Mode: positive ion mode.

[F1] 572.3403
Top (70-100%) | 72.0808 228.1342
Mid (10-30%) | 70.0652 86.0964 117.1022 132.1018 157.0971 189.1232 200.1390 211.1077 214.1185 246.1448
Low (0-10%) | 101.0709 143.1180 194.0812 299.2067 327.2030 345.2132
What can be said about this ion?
Likely formula C25H45N7O8 ([M+H]+, ion C25H46N7O8+). Likely class: Carboxylic acids and derivatives. (p = 0.98). It comes off at 184 s.

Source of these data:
Source given for the study: Mammalia
Instrument: Q Exactive
Sample metadata: method: LC-MS/MS, Q Exactive, DDA; extract: 50% methanol; material: in vitro digested food
Data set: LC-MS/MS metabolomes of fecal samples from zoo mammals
Tags: Feces
Repository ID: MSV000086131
